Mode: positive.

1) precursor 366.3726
0-10%	121.1012 [C9H13+], 128.1071 [C7H14NO+], 142.1227 [C8H16NO+], 163.1482 [C12H19+]
10-50%	95.0853 [C7H11+], 97.1010 [C7H13+], 109.1011 [C8H13+], 111.1168 [C8H15+], 114.0913 [C6H12NO+], 135.1170 [C10H15+], 149.1326 [C11H17+], 331.3361 [C24H43+], 349.3467 [C24H45O+]
50-100%	366.3731 [precursor]
Annotation: Ion C24H48NO+, likely [M+H]+ of C24H47NO; structure open. (p = 0.98). Retention 47.6 min.

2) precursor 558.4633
0-10%	209.1287 [C11H17N2O2+], 293.2043, 446.2522, 474.4055 [C29H52N3O2+], 475.3884 [C29H51N2O3+], 484.3906 [C30H50N3O2+], 540.4523 [C34H58N3O2+], 541.4555
10-50%	292.2019 [C16H26N3O2+]
50-100%	558.4625 [precursor]
Annotation: Ion C34H60N3O3+, likely [M+H]+ of C34H59N3O3; structure open. (p = 0.95). Retention 42.2 min.

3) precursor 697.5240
0-10%	492.4773, 697.5247 [precursor]
10-50%	146.9818 [C2H5NaO4P+], 638.4518 [C34H66NNaO6P+]
50-100%	514.4590 [C32H61NNaO2+]
Annotation: [M+Na]+ of SM 32:1;O2, C37H75N2O6P. (p = 0.97). Retention 46.6 min.

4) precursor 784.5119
0-10%	95.0852, 119.0852, 120.9659, 124.9991, 133.1012, 146.9815, 203.1796, 577.5164, 640.4586 [C39H62NO6+]
10-50%	207.9981, 313.2737 [C19H37O3+], 599.5023 [C39H67O4+]
50-100%	184.0733 [C5H15NO4P+]
Annotation: Ion C42H75NO10P+, likely [M+H]+ of C42H74NO10P; structure open. (p = 0.98). Retention 46.8 min.

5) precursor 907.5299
0-10%	265.0087 [C6H11NaO8P+], 339.2893 [C21H39O3+]
10-50%	625.5187, 647.5007
50-100%	283.0190 [C6H13NaO9P+]
Annotation: Ion C47H81NaO13P+, likely [M+Na]+ of C47H81O13P; structure open. (p = 0.98). Retention 46.3 min.

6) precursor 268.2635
0-10%	95.0851 [C7H11+], 97.1010 [C7H13+], 109.1013 [C8H13+], 111.1168 [C8H15+], 114.0914 [C6H12NO+], 128.1070 [C7H14NO+], 135.1168 [C10H15+], 142.1229 [C8H16NO+], 149.1326, 156.1381 [C9H18NO+], 163.1481
10-50%	233.2263 [C17H29+], 251.2371 [C17H31O+]
50-100%	268.2635 [precursor]
Annotation: Composition C17H34NO+; not identified further. (p = 0.98). Retention 39.0 min.

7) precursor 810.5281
0-10%	95.0853 [C7H11+], 119.0854 [C9H11+], 121.1010 [C9H13+], 133.1014 [C10H13+], 135.1171, 146.9816, 185.0771, 203.1794 [C15H23+], 207.9987, 265.2523 [C18H33O+], 341.3046
10-50%	339.2892 [C21H39O3+], 625.5184
50-100%	184.0734 [C5H15NO4P+]
Annotation: Ion C44H77NO10P+, likely [M+H]+ of C44H76NO10P; structure open. (p = 0.99). Retention 48.5 min.

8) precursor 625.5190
10-50%	91.0540 [C7H7+], 93.0696 [C7H9+], 95.0853 [C7H11+], 105.0698 [C8H9+], 107.0854 [C8H11+], 109.1011 [C8H13+], 119.0855 [C9H11+], 121.1011 [C9H13+], 133.1012 [C10H13+], 135.1169 [C10H15+], 203.1798 [C15H23+], 265.2526 [C18H33O+], 625.5200 [precursor]
50-100%	339.2892 [C21H39O3+]
Annotation: Ion C41H69O4+, likely [M+H-H2O]+ of C41H70O5; structure open. Likely class: Glycerolipids. (p = 0.98). Retention 44.9 min.

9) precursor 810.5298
0-10%	91.0539, 95.0852 [C7H11+], 105.0696, 119.0857 [C9H11+], 121.1007 [C9H13+], 146.9818, 185.0765, 203.1797 [C15H23+], 207.9985, 265.2512, 627.5325 [C41H71O4+]
10-50%	339.2894 [C21H39O3+], 625.5184
50-100%	184.0734 [C5H15NO4P+]
Annotation: Ion C44H77NO10P+, likely [M+H]+ of C44H76NO10P; structure open. Likely class: Glycerophospholipids. (p = 0.99). Retention 47.4 min.

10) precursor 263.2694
50-100%	132.1383 [C7H18NO+]
Annotation: Composition C14H35N2O2+; not identified further. (p = 0.92). Retention 43.8 min.

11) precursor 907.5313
0-10%	265.0083 [C6H11NaO8P+], 339.2890 [C21H39O3+]
10-50%	625.5185, 647.5005
50-100%	283.0189 [C6H13NaO9P+]
Annotation: Ion C47H81NaO13P+, likely [M+Na]+ of C47H81O13P; structure open. Likely class: Glycerophospholipids. (p = 0.98). Retention 45.2 min.

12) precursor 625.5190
10-50%	91.0539 [C7H7+], 93.0696 [C7H9+], 95.0852 [C7H11+], 97.1009 [C7H13+], 105.0697 [C8H9+], 109.1010 [C8H13+], 119.0854 [C9H11+], 121.1011 [C9H13+], 133.1012 [C10H13+], 135.1170 [C10H15+], 203.1795 [C15H23+], 265.2524 [C18H33O+]
50-100%	339.2892 [C21H39O3+], 625.5182 [precursor]
Annotation: Ion C41H69O4+, likely [M+H-H2O]+ of C41H70O5; structure open. (p = 0.98). Retention 43.8 min.

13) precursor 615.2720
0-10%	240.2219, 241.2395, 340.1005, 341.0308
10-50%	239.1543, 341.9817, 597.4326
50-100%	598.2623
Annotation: Not annotated. Retention 48.6 min.

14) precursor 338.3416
0-10%	95.0852, 109.1011 [C8H13+], 121.1011 [C9H13+], 128.1070 [C7H14NO+], 142.1227 [C8H16NO+], 163.1481 [C12H19+]
10-50%	97.1009 [C7H13+], 111.1167 [C8H15+], 114.0912 [C6H12NO+], 135.1169 [C10H15+], 149.1325 [C11H17+], 303.3047 [C22H39+], 321.3152 [C22H41O+]
50-100%	338.3419 [precursor]
Annotation: FA 22:1 amide, C22H43NO, [M+H]+ (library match). Retention 39.4 min.

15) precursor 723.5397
0-10%	723.5446 [precursor]
10-50%	146.9818 [C2H5NaO4P+], 664.4671 [C36H68NNaO6P+]
50-100%	540.4751
Annotation: [M+Na]+ of SM 34:2;O2, C39H77N2O6P. (p = 0.98). Retention 48.7 min.

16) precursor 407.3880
10-50%	97.1010 [C7H13+], 111.1166 [C8H15+], 123.0805 [C8H11O+], 137.0960 [C9H13O+], 151.1118 [C10H15O+], 155.1070 [C9H15O2+], 165.1639 [C12H21+], 294.2484
50-100%	95.0853 [C7H11+], 109.1011 [C8H13+], 113.0595 [C6H9O2+], 123.1168 [C9H15+], 137.1325 [C10H17+], 151.1481 [C11H19+]
Annotation: Composition C27H51O2+; not identified further. (p = 0.94). Retention 48.6 min.

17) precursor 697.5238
0-10%	384.4195, 474.4666
10-50%	146.9817 [C2H5NaO4P+], 638.4521 [C34H66NNaO6P+]
50-100%	514.4590 [C32H61NNaO2+]
Annotation: [M+Na]+ of SM 32:1;O2, C37H75N2O6P. (p = 0.96). Retention 47.7 min.

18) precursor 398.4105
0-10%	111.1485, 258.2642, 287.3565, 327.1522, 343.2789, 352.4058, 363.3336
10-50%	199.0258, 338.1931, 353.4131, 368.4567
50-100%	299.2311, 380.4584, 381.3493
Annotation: Unknown. Retention 49.5 min.

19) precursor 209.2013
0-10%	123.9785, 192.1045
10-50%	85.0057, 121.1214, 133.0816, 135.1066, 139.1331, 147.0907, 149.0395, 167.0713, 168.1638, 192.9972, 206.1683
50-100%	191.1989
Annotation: No annotation. Retention 44.3 min.

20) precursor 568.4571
0-10%	311.2941 [C20H39O2+], 328.3205, 394.3670 [C25H48NO2+]
10-50%	123.1168 [C9H15+], 568.4563 [precursor]
50-100%	368.3521 [C23H46NO2+]
Annotation: Best ion formula, uncertain: C33H62NO6+. (p = 0.85). Retention 43.1 min.

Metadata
Organism: Homo sapiens
Instrument: LTQ Orbitrap Velos
Preparation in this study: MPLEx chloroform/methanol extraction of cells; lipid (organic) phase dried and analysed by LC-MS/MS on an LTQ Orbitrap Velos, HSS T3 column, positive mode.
Sample: method: lipidomics LC-MS/MS, positive mode, HSS T3, LTQ Orbitrap Velos; treatment: mock infection (no virus); material: primary lung fibroblasts; time: 36 h
Dataset: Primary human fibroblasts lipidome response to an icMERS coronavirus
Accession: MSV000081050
